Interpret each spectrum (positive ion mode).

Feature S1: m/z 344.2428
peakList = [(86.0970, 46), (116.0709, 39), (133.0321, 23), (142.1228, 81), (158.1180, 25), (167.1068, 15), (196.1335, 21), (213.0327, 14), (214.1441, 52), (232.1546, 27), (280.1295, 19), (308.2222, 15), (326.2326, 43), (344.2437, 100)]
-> The ion is C18H34NO5+. Confidence 0.97. It comes off at 0.4 min.
Peak formulas, by exact mass: 86.0970 C5H12N+; 116.0709 C5H10NO2+; 142.1228 C8H16NO+; 158.1180 C8H16NO2+; 167.1068 C10H15O2+; 196.1335 C11H18NO2+; 214.1441 C11H20NO3+; 232.1546 C11H22NO4+; 308.2222 C18H30NO3+ loss of 2 H2O; 326.2326 C18H32NO4+ loss of H2O; 344.2437 precursor

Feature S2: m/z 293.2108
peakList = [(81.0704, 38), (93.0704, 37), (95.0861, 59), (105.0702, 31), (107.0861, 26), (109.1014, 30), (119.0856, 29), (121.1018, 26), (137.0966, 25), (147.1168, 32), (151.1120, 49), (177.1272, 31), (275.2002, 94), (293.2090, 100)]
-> Unassigned. It comes off at 4.1 min.

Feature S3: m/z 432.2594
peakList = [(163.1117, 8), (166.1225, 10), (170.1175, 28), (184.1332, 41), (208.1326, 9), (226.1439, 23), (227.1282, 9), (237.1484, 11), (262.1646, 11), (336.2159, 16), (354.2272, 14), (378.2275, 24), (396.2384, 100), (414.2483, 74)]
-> Ion C21H38NO8+; neutral C21H37NO8, RDBE 4; structure open. It comes off at 4.2 min.
Peak formulas, by exact mass: 163.1117 C11H15O+; 166.1225 C10H16NO+; 170.1175 C9H16NO2+; 184.1332 C10H18NO2+; 208.1326 C12H18NO2+; 226.1439 C12H20NO3+; 227.1282 C12H19O4+; 237.1484 C14H21O3+; 262.1646 C12H24NO5+; 354.2272 C19H32NO5+ loss of C2H6O3; 378.2275 C21H32NO5+ loss of 3 H2O; 396.2384 C21H34NO6+ loss of 2 H2O; 414.2483 C21H36NO7+ loss of H2O

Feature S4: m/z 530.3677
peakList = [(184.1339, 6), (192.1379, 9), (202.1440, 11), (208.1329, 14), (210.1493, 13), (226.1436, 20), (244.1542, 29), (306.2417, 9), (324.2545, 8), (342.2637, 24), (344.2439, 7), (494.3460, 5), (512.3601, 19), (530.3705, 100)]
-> Ion formula probably C28H52NO8+. Confidence 0.87. It comes off at 4.4 min.
Peak formulas, by exact mass: 184.1339 C10H18NO2+; 192.1379 C12H18NO+; 202.1440 C10H20NO3+; 208.1329 C12H18NO2+; 210.1493 C12H20NO2+; 226.1436 C12H20NO3+; 244.1542 C12H22NO4+; 324.2545 C19H34NO3+; 342.2637 C19H36NO4+; 344.2439 C18H34NO5+; 512.3601 C28H50NO7+ loss of H2O; 530.3705 precursor

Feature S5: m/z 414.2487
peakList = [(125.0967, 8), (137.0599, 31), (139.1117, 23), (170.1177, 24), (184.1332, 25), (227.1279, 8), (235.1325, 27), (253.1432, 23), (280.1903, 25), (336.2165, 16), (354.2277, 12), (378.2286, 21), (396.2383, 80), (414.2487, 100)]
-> Level 4: C21H35NO7 | [M+H]+. It comes off at 4.6 min.
Peak formulas, by exact mass: 125.0967 C8H13O+; 137.0599 C8H9O2+; 139.1117 C9H15O+; 170.1177 C9H16NO2+; 184.1332 C10H18NO2+; 227.1279 C12H19O4+; 235.1325 C14H19O3+; 253.1432 C14H21O4+; 280.1903 C16H26NO3+; 336.2165 C19H30NO4+ loss of C2H6O3; 354.2277 C19H32NO5+ loss of C2H4O2; 378.2286 C21H32NO5+ loss of 2 H2O; 396.2383 C21H34NO6+ loss of H2O; 414.2487 precursor

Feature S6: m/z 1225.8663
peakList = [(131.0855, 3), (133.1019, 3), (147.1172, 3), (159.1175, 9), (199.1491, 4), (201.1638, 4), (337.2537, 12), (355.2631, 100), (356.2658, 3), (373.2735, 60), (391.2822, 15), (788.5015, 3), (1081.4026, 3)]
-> Not annotated. It comes off at 5.0 min.

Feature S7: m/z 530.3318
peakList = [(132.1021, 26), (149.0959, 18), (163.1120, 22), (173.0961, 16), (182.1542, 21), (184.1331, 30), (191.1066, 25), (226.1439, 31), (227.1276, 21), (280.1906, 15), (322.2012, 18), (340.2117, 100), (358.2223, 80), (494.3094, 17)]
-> Likely formula C27H47NO9 ([M+H]+, ion C27H48NO9+). Confidence 0.97. It comes off at 5.2 min.
Peak formulas, by exact mass: 132.1021 C6H14NO2+; 149.0959 C10H13O+; 163.1120 C11H15O+; 173.0961 C12H13O+; 182.1542 C11H20NO+; 184.1331 C10H18NO2+; 191.1066 C12H15O2+; 226.1439 C12H20NO3+; 227.1276 C12H19O4+; 280.1906 C16H26NO3+; 322.2012 C18H28NO4+; 340.2117 C18H30NO5+; 358.2223 C18H32NO6+

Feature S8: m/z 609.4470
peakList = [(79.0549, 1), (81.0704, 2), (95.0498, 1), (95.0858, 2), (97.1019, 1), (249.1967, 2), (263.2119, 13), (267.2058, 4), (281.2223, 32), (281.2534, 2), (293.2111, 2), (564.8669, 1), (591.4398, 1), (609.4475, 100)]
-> Formula only (level 4): C34H60N2O7, [M+H]+. It comes off at 5.2 min.
Peak formulas, by exact mass: 81.0704 C6H9+; 95.0858 C7H11+; 249.1967 C15H25N2O+; 263.2119 C16H27N2O+; 281.2223 C16H29N2O2+; 293.2111 C18H29O3+; 609.4475 precursor

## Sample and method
Source: Mus musculus
Instrument: Q Exactive
Extract: methanol-water (4:1)
Material: feces
Time: day 47
Health: healthy
Method: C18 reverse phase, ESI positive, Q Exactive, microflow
Treatment: iron-supplemented diet (0.6% Fe)
Data set: 09182020 Mouse diet study microflow
Tags: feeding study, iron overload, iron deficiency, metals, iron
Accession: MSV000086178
